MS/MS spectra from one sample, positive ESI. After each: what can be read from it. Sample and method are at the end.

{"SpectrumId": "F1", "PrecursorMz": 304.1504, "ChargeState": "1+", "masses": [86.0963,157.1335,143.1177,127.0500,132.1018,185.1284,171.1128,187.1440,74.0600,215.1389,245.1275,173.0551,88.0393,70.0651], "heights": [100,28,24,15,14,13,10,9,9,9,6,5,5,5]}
C12H22N3O6+; most likely C12H21N3O6 as [M+H]+. No structure assigned. Elutes at 2.1 min.
Structure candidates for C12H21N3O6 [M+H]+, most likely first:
- Gly-Asp-Leu, CC(C)CC(NC(=O)C(CC(=O)O)NC(=O)CN)C(=O)O (0.11)
- Gly-Asp-Ile, CCC(C)C(NC(=O)C(CC(=O)O)NC(=O)CN)C(=O)O (0.11)
- something else (0.78)
Fragment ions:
- 215.1389: C10H19N2O3+
- 187.1440: C9H19N2O2+
- 185.1284: C9H17N2O2+
- 173.0551: C6H9N2O4+
- 171.1128: C8H15N2O2+
- 157.1335: C8H17N2O+
- 143.1177: C7H15N2O+
- 132.1018: C6H14NO2+
- 127.0500: C5H7N2O2+
- 88.0393: C3H6NO2+
- 86.0963: C5H12N+
- 74.0600: C3H8NO+
- 70.0651: C4H8N+

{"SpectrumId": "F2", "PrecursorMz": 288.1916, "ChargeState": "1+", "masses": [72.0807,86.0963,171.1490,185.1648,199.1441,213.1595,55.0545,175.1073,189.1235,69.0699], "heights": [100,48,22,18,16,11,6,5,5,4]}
C13H26N3O4+; most likely C13H25N3O4 as [M+H]+. No structure assigned. Likely class: Polypeptides. Elutes at 2.1 min.
Structure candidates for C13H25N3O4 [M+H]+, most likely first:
- Val-Val-Ala, CC(NC(=O)C(NC(=O)C(N)C(C)C)C(C)C)C(=O)O (0.27)
- Val-Ala-Val, CC(NC(=O)C(N)C(C)C)C(=O)NC(C(=O)O)C(C)C (0.07)
- something else (0.66)
Fragment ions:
- 213.1595: C11H21N2O2+
- 199.1441: C10H19N2O2+
- 189.1235: C8H17N2O3+
- 185.1648: C10H21N2O+
- 175.1073: C7H15N2O3+
- 171.1490: C9H19N2O+
- 86.0963: C5H12N+
- 72.0807: C4H10N+
- 55.0545: C4H7+

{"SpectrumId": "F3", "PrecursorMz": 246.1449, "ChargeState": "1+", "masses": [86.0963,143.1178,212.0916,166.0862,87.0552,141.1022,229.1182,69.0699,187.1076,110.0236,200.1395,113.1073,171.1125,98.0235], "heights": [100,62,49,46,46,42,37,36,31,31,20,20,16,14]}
C10H20N3O4+; most likely C10H19N3O4 as [M+H]+. No structure assigned. Likely class: Carboxylic acids and derivatives. Elutes at 2.1 min.
Fragment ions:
- 229.1182: C10H17N2O4+
- 200.1395: C9H18N3O2+
- 187.1076: C8H15N2O3+
- 171.1125: C8H15N2O2+
- 166.0862: C9H12NO2+
- 143.1178: C7H15N2O+
- 141.1022: C7H13N2O+
- 113.1073: C6H13N2+
- 110.0236: C5H4NO2+
- 98.0235: C4H4NO2+
- 87.0552: C3H7N2O+
- 86.0963: C5H12N+
- 69.0699: C5H9+

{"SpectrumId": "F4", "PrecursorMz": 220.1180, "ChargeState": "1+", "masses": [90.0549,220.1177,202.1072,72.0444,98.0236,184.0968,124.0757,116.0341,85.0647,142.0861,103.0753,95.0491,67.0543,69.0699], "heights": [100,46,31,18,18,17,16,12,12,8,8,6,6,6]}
[M+H]+, C9H17NO5, CC(C)(CO)C(O)C(=O)NCCC(=O)O, pantothenic acid [level 2]. Class: Organooxygen compounds. Elutes at 2.1 min.
Fragment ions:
- 220.1177: C9H18NO5+ precursor
- 202.1072: C9H16NO4+
- 184.0968: C9H14NO3+
- 142.0861: C7H12NO2+
- 124.0757: C7H10NO+
- 116.0341: C4H6NO3+
- 103.0753: C5H11O2+
- 98.0236: C4H4NO2+
- 95.0491: C6H7O+
- 90.0549: C3H8NO2+
- 85.0647: C5H9O+
- 72.0444: C3H6NO+
- 69.0699: C5H9+
- 67.0543: C5H7+

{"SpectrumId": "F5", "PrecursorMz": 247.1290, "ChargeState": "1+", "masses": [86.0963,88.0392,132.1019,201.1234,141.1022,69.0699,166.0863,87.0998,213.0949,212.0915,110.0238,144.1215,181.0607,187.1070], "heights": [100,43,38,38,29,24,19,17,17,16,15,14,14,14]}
Level 3: C10H18N2O5 | [M+H]+ | aspartylleucine or isomer | CC(C)CC(NC(=O)C(N)CC(=O)O)C(=O)O. Belongs to Carboxylic acids and derivatives. Elutes at 2.1 min.
Fragment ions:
- 212.0915: C10H14NO4+
- 201.1234: C9H17N2O3+
- 187.1070: C8H15N2O3+
- 166.0863: C9H12NO2+
- 141.1022: C7H13N2O+
- 132.1019: C6H14NO2+
- 110.0238: C5H4NO2+
- 88.0392: C3H6NO2+
- 86.0963: C5H12N+
- 69.0699: C5H9+

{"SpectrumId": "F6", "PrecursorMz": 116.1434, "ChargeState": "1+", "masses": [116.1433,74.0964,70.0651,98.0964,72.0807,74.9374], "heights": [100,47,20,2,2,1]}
C7H18N+; most likely C7H17N as [M+H]+. No structure assigned. Likely class: Organonitrogen compounds. Elutes at 2.1 min.
Structure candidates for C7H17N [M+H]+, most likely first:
- N,N-diethylpropan-2-amine, CCN(CC)C(C)C (0.09)
- N-methyl-N-propan-2-ylpropan-2-amine, CC(C)N(C)C(C)C (0.08)
- CCCN(CC)CC (0.06)
- methanidyl(dipropyl)azanium, [CH2-][NH+](CCC)CCC (0.04)
- something else (0.73)
Fragment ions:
- 116.1433: C7H18N+ precursor
- 74.0964: C4H12N+
- 72.0807: C4H10N+

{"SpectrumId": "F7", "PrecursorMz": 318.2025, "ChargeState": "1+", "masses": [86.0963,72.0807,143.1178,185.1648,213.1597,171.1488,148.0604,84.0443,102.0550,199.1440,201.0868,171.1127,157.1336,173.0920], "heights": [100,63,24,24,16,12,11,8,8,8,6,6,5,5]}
C14H28N3O5+; most likely C14H27N3O5 as [M+H]+. No structure assigned. Likely class: Polypeptides. Elutes at 2.1 min.
Structure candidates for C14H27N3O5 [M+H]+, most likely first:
- Val-Ile-Ser, CCC(C)C(NC(=O)C(N)C(C)C)C(=O)NC(CO)C(=O)O (0.13)
- Val-Leu-Ser, CC(C)CC(NC(=O)C(N)C(C)C)C(=O)NC(CO)C(=O)O (0.06)
- Ile-Val-Ser, CCC(C)C(N)C(=O)NC(C(=O)NC(CO)C(=O)O)C(C)C (0.06)
- Leu-Val-Ser, CC(C)CC(N)C(=O)NC(C(=O)NC(CO)C(=O)O)C(C)C (0.03)
- something else (0.72)
Fragment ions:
- 213.1597: C11H21N2O2+
- 201.0868: C8H13N2O4+
- 199.1440: C10H19N2O2+
- 185.1648: C10H21N2O+
- 173.0920: C7H13N2O3+
- 171.1488: C9H19N2O+
- 171.1127: C8H15N2O2+
- 157.1336: C8H17N2O+
- 148.0604: C5H10NO4+
- 143.1178: C7H15N2O+
- 102.0550: C4H8NO2+
- 86.0963: C5H12N+
- 84.0443: C4H6NO+
- 72.0807: C4H10N+

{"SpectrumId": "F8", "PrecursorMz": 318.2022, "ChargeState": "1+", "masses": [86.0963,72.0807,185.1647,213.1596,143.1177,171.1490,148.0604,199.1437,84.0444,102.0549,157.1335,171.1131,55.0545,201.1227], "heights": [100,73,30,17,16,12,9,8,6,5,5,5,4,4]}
C14H28N3O5+; most likely C14H27N3O5 as [M+H]+. No structure assigned. Likely class: Polypeptides. Elutes at 2.1 min.
Structure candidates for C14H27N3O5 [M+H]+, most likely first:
- Val-Ile-Ser, CCC(C)C(NC(=O)C(N)C(C)C)C(=O)NC(CO)C(=O)O (0.13)
- Val-Leu-Ser, CC(C)CC(NC(=O)C(N)C(C)C)C(=O)NC(CO)C(=O)O (0.06)
- Ile-Val-Ser, CCC(C)C(N)C(=O)NC(C(=O)NC(CO)C(=O)O)C(C)C (0.06)
- Leu-Val-Ser, CC(C)CC(N)C(=O)NC(C(=O)NC(CO)C(=O)O)C(C)C (0.03)
- something else (0.72)
Fragment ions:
- 213.1596: C11H21N2O2+
- 201.1227: C9H17N2O3+
- 199.1437: C10H19N2O2+
- 185.1647: C10H21N2O+
- 171.1490: C9H19N2O+
- 171.1131: C8H15N2O2+
- 157.1335: C8H17N2O+
- 148.0604: C5H10NO4+
- 143.1177: C7H15N2O+
- 102.0549: C4H8NO2+
- 86.0963: C5H12N+
- 84.0444: C4H6NO+
- 72.0807: C4H10N+
- 55.0545: C4H7+

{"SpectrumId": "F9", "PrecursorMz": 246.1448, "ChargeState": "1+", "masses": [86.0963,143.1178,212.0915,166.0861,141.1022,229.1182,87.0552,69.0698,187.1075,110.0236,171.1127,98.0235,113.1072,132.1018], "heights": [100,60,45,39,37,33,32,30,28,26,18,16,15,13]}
C10H20N3O4+; most likely C10H19N3O4 as [M+H]+. No structure assigned. Likely class: Carboxylic acids and derivatives. Elutes at 2.1 min.
Fragment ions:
- 229.1182: C10H17N2O4+
- 187.1075: C8H15N2O3+
- 171.1127: C8H15N2O2+
- 166.0861: C9H12NO2+
- 143.1178: C7H15N2O+
- 141.1022: C7H13N2O+
- 132.1018: C6H14NO2+
- 113.1072: C6H13N2+
- 110.0236: C5H4NO2+
- 98.0235: C4H4NO2+
- 87.0552: C3H7N2O+
- 86.0963: C5H12N+
- 69.0698: C5H9+

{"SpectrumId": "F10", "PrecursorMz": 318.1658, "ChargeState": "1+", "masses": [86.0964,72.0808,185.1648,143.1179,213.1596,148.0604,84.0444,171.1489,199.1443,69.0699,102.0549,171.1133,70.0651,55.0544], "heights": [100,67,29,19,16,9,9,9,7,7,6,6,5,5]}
C13H24N3O6+; most likely C13H23N3O6 as [M+H]+. No structure assigned. Elutes at 2.1 min.
Structure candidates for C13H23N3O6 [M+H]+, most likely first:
- Ala-Val-Glu, CC(N)C(=O)NC(C(=O)NC(CCC(=O)O)C(=O)O)C(C)C (0.09)
- Val-Ala-Glu, CC(NC(=O)C(N)C(C)C)C(=O)NC(CCC(=O)O)C(=O)O (0.07)
- Gly-Ile-Glu, CCC(C)C(NC(=O)CN)C(=O)NC(CCC(=O)O)C(=O)O (0.03)
- something else (0.81)
Fragment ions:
- 213.1596: C11H21N2O2+
- 199.1443: C10H19N2O2+
- 185.1648: C10H21N2O+
- 171.1489: C9H19N2O+
- 171.1133: C8H15N2O2+
- 148.0604: C5H10NO4+
- 143.1179: C7H15N2O+
- 102.0549: C4H8NO2+
- 86.0964: C5H12N+
- 84.0444: C4H6NO+
- 72.0808: C4H10N+
- 70.0651: C4H8N+
- 69.0699: C5H9+
- 55.0544: C4H7+

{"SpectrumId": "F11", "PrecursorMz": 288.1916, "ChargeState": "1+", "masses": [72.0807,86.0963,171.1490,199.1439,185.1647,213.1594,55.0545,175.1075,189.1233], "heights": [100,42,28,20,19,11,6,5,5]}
C13H26N3O4+; most likely C13H25N3O4 as [M+H]+. No structure assigned. Likely class: Polypeptides. Elutes at 2.1 min.
Structure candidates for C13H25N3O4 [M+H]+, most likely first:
- Val-Val-Ala, CC(NC(=O)C(NC(=O)C(N)C(C)C)C(C)C)C(=O)O (0.27)
- Val-Ala-Val, CC(NC(=O)C(N)C(C)C)C(=O)NC(C(=O)O)C(C)C (0.07)
- something else (0.66)
Fragment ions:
- 213.1594: C11H21N2O2+
- 199.1439: C10H19N2O2+
- 189.1233: C8H17N2O3+
- 185.1647: C10H21N2O+
- 175.1075: C7H15N2O3+
- 171.1490: C9H19N2O+
- 86.0963: C5H12N+
- 72.0807: C4H10N+
- 55.0545: C4H7+

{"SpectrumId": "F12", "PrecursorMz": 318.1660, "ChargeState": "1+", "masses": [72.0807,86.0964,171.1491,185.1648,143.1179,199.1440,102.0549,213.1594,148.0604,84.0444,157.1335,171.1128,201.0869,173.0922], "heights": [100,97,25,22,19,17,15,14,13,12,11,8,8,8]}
C13H24N3O6+; most likely C13H23N3O6 as [M+H]+. No structure assigned. Elutes at 2.0 min.
Structure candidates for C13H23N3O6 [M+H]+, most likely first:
- Ala-Val-Glu, CC(N)C(=O)NC(C(=O)NC(CCC(=O)O)C(=O)O)C(C)C (0.09)
- Val-Ala-Glu, CC(NC(=O)C(N)C(C)C)C(=O)NC(CCC(=O)O)C(=O)O (0.07)
- Gly-Ile-Glu, CCC(C)C(NC(=O)CN)C(=O)NC(CCC(=O)O)C(=O)O (0.03)
- something else (0.81)
Fragment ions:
- 213.1594: C11H21N2O2+
- 201.0869: C8H13N2O4+
- 199.1440: C10H19N2O2+
- 185.1648: C10H21N2O+
- 173.0922: C7H13N2O3+
- 171.1491: C9H19N2O+
- 171.1128: C8H15N2O2+
- 157.1335: C8H17N2O+
- 148.0604: C5H10NO4+
- 143.1179: C7H15N2O+
- 102.0549: C4H8NO2+
- 86.0964: C5H12N+
- 84.0444: C4H6NO+
- 72.0807: C4H10N+

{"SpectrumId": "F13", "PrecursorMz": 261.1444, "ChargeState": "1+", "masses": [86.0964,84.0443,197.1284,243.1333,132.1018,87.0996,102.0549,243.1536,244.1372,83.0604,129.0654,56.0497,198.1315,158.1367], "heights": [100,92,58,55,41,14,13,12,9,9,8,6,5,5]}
C11H21N2O5+; most likely C11H20N2O5 as [M+H]+. No structure assigned. Likely class: Carboxylic acids and derivatives. Elutes at 2.2 min.
Structure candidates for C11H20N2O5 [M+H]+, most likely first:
- glutamylisoleucine, CCC(C)C(NC(=O)C(N)CCC(=O)O)C(=O)O (0.43)
- Glu-Leu, CC(C)CC(NC(=O)C(N)CCC(=O)O)C(=O)O (0.03)
- gamma-Glu-Ile, CCC(C)C(NC(=O)CCC(N)C(=O)O)C(=O)O (0.03)
- something else (0.51)
Fragment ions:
- 243.1333: C11H19N2O4+
- 197.1284: C10H17N2O2+
- 132.1018: C6H14NO2+
- 129.0654: C5H9N2O2+
- 102.0549: C4H8NO2+
- 86.0964: C5H12N+
- 84.0443: C4H6NO+
- 83.0604: C4H7N2+
- 56.0497: C3H6N+

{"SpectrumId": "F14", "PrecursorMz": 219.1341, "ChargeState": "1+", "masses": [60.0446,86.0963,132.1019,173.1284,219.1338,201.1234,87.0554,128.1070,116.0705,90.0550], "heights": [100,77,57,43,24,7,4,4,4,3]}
[M+H]+, C9H18N2O4, CC(C)CC(NC(=O)C(N)CO)C(=O)O, Serylleucine [level 2] Isomers are not excluded. Class: Organic acids and derivatives / Carboxylic acids and derivatives. Elutes at 2.1 min.
Fragment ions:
- 219.1338: C9H19N2O4+ precursor
- 201.1234: C9H17N2O3+
- 173.1284: C8H17N2O2+
- 132.1019: C6H14NO2+
- 128.1070: C7H14NO+
- 90.0550: C3H8NO2+
- 87.0554: C3H7N2O+
- 86.0963: C5H12N+
- 60.0446: C2H6NO+

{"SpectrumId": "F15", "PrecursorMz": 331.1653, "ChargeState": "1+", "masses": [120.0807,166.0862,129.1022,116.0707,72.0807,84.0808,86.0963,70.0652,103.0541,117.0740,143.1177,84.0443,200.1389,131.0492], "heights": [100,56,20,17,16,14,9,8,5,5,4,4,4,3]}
Composition C18H23N2O4+; not identified further. Likely class: Carboxylic acids and derivatives. Elutes at 2.1 min.
Fragment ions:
- 166.0862: C9H12NO2+
- 143.1177: C7H15N2O+
- 129.1022: C6H13N2O+
- 120.0807: C8H10N+
- 116.0707: C5H10NO2+
- 103.0541: C8H7+
- 86.0963: C5H12N+
- 84.0808: C5H10N+
- 84.0443: C4H6NO+
- 72.0807: C4H10N+
- 70.0652: C4H8N+

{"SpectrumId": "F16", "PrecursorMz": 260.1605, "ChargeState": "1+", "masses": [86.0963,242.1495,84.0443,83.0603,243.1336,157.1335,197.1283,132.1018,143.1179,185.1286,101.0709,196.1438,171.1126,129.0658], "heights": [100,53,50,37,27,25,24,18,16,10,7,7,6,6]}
C11H22N3O4+; most likely C11H21N3O4 as [M+H]+. No structure assigned. Likely class: Carboxylic acids and derivatives. Elutes at 2.1 min.
Structure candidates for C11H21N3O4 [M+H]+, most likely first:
- Gln-Ile, CCC(C)C(NC(=O)C(N)CCC(N)=O)C(=O)O (0.10)
- Gln-Leu, CC(C)CC(NC(=O)C(N)CCC(N)=O)C(=O)O (0.06)
- something else (0.84)
Fragment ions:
- 243.1336: C11H19N2O4+
- 242.1495: C11H20N3O3+
- 197.1283: C10H17N2O2+
- 196.1438: C10H18N3O+
- 185.1286: C9H17N2O2+
- 171.1126: C8H15N2O2+
- 157.1335: C8H17N2O+
- 143.1179: C7H15N2O+
- 132.1018: C6H14NO2+
- 129.0658: C5H9N2O2+
- 101.0709: C4H9N2O+
- 86.0963: C5H12N+
- 84.0443: C4H6NO+
- 83.0603: C4H7N2+

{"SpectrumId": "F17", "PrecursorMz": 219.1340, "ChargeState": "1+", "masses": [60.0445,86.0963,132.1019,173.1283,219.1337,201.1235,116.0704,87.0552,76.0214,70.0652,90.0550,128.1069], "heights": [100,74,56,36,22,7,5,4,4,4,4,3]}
Level 2: Serylleucine | C9H18N2O4 | [M+H]+ | CC(C)CC(NC(=O)C(N)CO)C(=O)O Regioisomers cannot be ruled out by MS2. Class: Organic acids and derivatives > Carboxylic acids and derivatives. Elutes at 2.1 min.
Fragment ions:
- 219.1337: C9H19N2O4+ precursor
- 201.1235: C9H17N2O3+
- 173.1283: C8H17N2O2+
- 132.1019: C6H14NO2+
- 128.1069: C7H14NO+
- 90.0550: C3H8NO2+
- 87.0552: C3H7N2O+
- 86.0963: C5H12N+
- 70.0652: C4H8N+
- 60.0445: C2H6NO+

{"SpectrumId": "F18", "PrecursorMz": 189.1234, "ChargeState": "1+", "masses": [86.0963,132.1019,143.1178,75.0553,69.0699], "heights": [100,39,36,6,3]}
C8H17N2O3+; most likely C8H16N2O3 as [M+H]+. No structure assigned. Likely class: Carboxylic acids and derivatives. Elutes at 2.1 min.
Structure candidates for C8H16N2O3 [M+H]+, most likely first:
- Gly-Ile, CCC(C)C(NC(=O)CN)C(=O)O (0.08)
- Gly-Leu, CC(C)CC(NC(=O)CN)C(=O)O (0.08)
- something else (0.84)
Fragment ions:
- 143.1178: C7H15N2O+
- 132.1019: C6H14NO2+
- 86.0963: C5H12N+
- 75.0553: C2H7N2O+

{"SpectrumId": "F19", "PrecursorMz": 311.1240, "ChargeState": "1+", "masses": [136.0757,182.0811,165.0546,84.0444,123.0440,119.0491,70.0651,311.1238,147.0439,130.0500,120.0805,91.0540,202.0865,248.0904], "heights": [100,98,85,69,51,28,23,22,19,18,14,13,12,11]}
Neutral formula C14H18N2O6 ([M+H]+); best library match Glutamyltyrosine, SMILES NC(CCC(=O)NC(Cc1ccc(O)cc1)C(=O)O)C(=O)O. Stereochemistry is not determined. Class: Organic acids and derivatives / Carboxylic acids and derivatives. Elutes at 2.1 min.
Fragment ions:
- 311.1238: C14H19N2O6+ precursor
- 202.0865: C12H12NO2+
- 182.0811: C9H12NO3+
- 165.0546: C9H9O3+
- 147.0439: C9H7O2+
- 136.0757: C8H10NO+ tyrosine immonium
- 130.0500: C5H8NO3+
- 123.0440: C7H7O2+
- 119.0491: C8H7O+
- 91.0540: C7H7+ benzyl/tropylium
- 84.0444: C4H6NO+

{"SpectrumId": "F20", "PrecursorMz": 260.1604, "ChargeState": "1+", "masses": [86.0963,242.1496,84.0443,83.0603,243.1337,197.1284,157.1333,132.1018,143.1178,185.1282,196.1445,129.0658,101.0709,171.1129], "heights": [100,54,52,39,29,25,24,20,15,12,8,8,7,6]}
C11H22N3O4+; most likely C11H21N3O4 as [M+H]+. No structure assigned. Likely class: Carboxylic acids and derivatives. Elutes at 2.2 min.
Structure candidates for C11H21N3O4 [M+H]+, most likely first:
- Gln-Ile, CCC(C)C(NC(=O)C(N)CCC(N)=O)C(=O)O (0.10)
- Gln-Leu, CC(C)CC(NC(=O)C(N)CCC(N)=O)C(=O)O (0.06)
- something else (0.84)
Fragment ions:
- 243.1337: C11H19N2O4+
- 242.1496: C11H20N3O3+
- 197.1284: C10H17N2O2+
- 196.1445: C10H18N3O+
- 185.1282: C9H17N2O2+
- 171.1129: C8H15N2O2+
- 157.1333: C8H17N2O+
- 143.1178: C7H15N2O+
- 132.1018: C6H14NO2+
- 129.0658: C5H9N2O2+
- 101.0709: C4H9N2O+
- 86.0963: C5H12N+
- 84.0443: C4H6NO+
- 83.0603: C4H7N2+

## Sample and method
Organism: Mus musculus
Mass spectrometer: Q Exactive
Dataset: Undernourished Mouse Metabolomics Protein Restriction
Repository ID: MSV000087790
